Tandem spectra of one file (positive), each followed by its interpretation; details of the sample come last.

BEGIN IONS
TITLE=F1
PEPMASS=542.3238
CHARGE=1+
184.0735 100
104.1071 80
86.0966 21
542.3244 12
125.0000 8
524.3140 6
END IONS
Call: Level 3: LPC 20:5 | C28H48NO7P | [M+H]+. The chain is known only by its carbons and double bonds. RT = 9.6 min.
Annotated peaks: 542.3244: precursor; 524.3140: C28H47NO6P+; 184.0735: C5H15NO4P+; 125.0000: C2H6O4P+; 104.1071: C5H14NO+; 86.0966: C5H12N+

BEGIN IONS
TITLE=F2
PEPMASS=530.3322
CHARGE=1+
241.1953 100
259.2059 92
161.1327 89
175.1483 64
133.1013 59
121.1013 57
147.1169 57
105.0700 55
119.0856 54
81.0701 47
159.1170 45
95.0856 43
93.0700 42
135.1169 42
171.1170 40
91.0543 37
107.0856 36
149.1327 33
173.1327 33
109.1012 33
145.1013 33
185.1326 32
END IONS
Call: Ion formula C27H48NO9+; adduct and structure open. RT = 9.6 min.
Annotated peaks: 259.2059: C18H27O+; 241.1953: C18H25+; 185.1326: C14H17+; 175.1483: C13H19+; 173.1327: C13H17+; 171.1170: C13H15+; 161.1327: C12H17+; 159.1170: C12H15+; 149.1327: C11H17+; 147.1169: C11H15+; 145.1013: C11H13+; 135.1169: C10H15+; 121.1013: C9H13+; 119.0856: C9H11+; 109.1012: C8H13+; 107.0856: C8H11+; 105.0700: C8H9+; 95.0856: C7H11+; 93.0700: C7H9+; 91.0543: C7H7+; 81.0701: C6H9+

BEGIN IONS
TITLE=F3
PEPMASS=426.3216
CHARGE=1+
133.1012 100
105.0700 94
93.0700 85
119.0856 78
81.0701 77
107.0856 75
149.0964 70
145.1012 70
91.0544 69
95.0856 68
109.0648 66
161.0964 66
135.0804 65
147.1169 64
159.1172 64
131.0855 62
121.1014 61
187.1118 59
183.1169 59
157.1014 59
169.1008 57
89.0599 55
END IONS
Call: Ion formula C24H44NO5+; adduct and structure open. RT = 9.7 min.
Annotated peaks: 187.1118: C13H15O+; 183.1169: C14H15+; 169.1008: C13H13+; 161.0964: C11H13O+; 159.1172: C12H15+; 157.1014: C12H13+; 149.0964: C10H13O+; 147.1169: C11H15+; 145.1012: C11H13+; 135.0804: C9H11O+; 131.0855: C10H11+; 121.1014: C9H13+; 119.0856: C9H11+; 109.0648: C7H9O+; 107.0856: C8H11+; 105.0700: C8H9+; 95.0856: C7H11+; 93.0700: C7H9+; 91.0544: C7H7+; 81.0701: C6H9+

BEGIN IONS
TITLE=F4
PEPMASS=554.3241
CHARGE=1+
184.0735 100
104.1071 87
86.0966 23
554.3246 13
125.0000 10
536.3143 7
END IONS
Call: [M+H]+ of LPC 21:6, C29H48NO7P (rule-based lipid annotation). RT = 9.7 min.
Annotated peaks: 554.3246: precursor; 536.3143: C29H47NO6P+; 184.0735: C5H15NO4P+; 125.0000: C2H6O4P+; 104.1071: C5H14NO+; 86.0966: C5H12N+

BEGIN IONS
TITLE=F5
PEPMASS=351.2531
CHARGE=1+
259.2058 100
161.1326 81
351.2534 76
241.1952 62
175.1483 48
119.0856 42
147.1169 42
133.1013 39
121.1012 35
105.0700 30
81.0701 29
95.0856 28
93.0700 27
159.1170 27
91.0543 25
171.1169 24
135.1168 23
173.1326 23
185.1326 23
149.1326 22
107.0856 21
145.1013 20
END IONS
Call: Ion formula C21H35O4+; adduct and structure open. RT = 9.7 min.
Annotated peaks: 351.2534: precursor; 259.2058: C18H27O+; 241.1952: C18H25+; 185.1326: C14H17+; 175.1483: C13H19+; 173.1326: C13H17+; 171.1169: C13H15+; 161.1326: C12H17+; 159.1170: C12H15+; 149.1326: C11H17+; 147.1169: C11H15+; 145.1013: C11H13+; 135.1168: C10H15+; 121.1012: C9H13+; 119.0856: C9H11+; 107.0856: C8H11+; 105.0700: C8H9+; 95.0856: C7H11+; 93.0700: C7H9+; 91.0543: C7H7+; 81.0701: C6H9+

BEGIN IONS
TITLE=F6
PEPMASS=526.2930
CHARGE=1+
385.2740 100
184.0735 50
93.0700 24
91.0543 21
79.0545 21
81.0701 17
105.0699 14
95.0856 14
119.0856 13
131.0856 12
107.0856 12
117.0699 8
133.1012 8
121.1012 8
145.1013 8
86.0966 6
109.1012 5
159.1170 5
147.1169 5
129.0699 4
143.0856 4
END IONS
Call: Ion formula C27H45NO7P+; adduct and structure open. Class: Glycerophospholipids. RT = 9.8 min.
Annotated peaks: 385.2740: C25H37O3+; 184.0735: C5H15NO4P+; 159.1170: C12H15+; 147.1169: C11H15+; 145.1013: C11H13+; 143.0856: C11H11+; 131.0856: C10H11+; 129.0699: C10H9+; 121.1012: C9H13+; 119.0856: C9H11+; 117.0699: C9H9+; 109.1012: C8H13+; 107.0856: C8H11+; 105.0699: C8H9+; 95.0856: C7H11+; 93.0700: C7H9+; 91.0543: C7H7+; 86.0966: C5H12N+; 81.0701: C6H9+; 79.0545: C6H7+

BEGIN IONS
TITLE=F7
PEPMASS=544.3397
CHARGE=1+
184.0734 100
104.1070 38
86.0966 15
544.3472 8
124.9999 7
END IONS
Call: LPC 20:4, C28H50NO7P, [M+H]+; lysophosphatidylcholine by its class-specific fragments. Double-bond position and branching are not determined. RT = 9.8 min.
Annotated peaks: 184.0734: C5H15NO4P+; 124.9999: C2H6O4P+; 104.1070: C5H14NO+; 86.0966: C5H12N+

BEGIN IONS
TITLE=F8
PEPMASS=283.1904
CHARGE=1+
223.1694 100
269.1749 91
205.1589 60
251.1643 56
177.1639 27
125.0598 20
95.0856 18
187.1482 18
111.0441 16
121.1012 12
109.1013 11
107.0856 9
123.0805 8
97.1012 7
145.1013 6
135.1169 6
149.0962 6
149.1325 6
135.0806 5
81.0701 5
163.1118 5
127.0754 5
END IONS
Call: Ion C16H27O4+, likely [M+H]+ of C16H26O4; structure open. RT = 9.8 min.
Annotated peaks: 269.1749: C15H25O4+; 251.1643: C15H23O3+; 223.1694: C14H23O2+; 205.1589: C14H21O+; 187.1482: C14H19+; 177.1639: C13H21+; 163.1118: C11H15O+; 149.1325: C11H17+; 149.0962: C10H13O+; 145.1013: C11H13+; 135.1169: C10H15+; 135.0806: C9H11O+; 127.0754: C7H11O2+; 125.0598: C7H9O2+; 123.0805: C8H11O+; 121.1012: C9H13+; 111.0441: C6H7O2+; 109.1013: C8H13+; 107.0856: C8H11+; 97.1012: C7H13+; 95.0856: C7H11+; 81.0701: C6H9+

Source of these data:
Source given for the study: Ocean Environmental Samples
Acquired on: Q Exactive
Method: Q Exactive
Dataset: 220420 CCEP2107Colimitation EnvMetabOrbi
Keywords: Ocean
Repository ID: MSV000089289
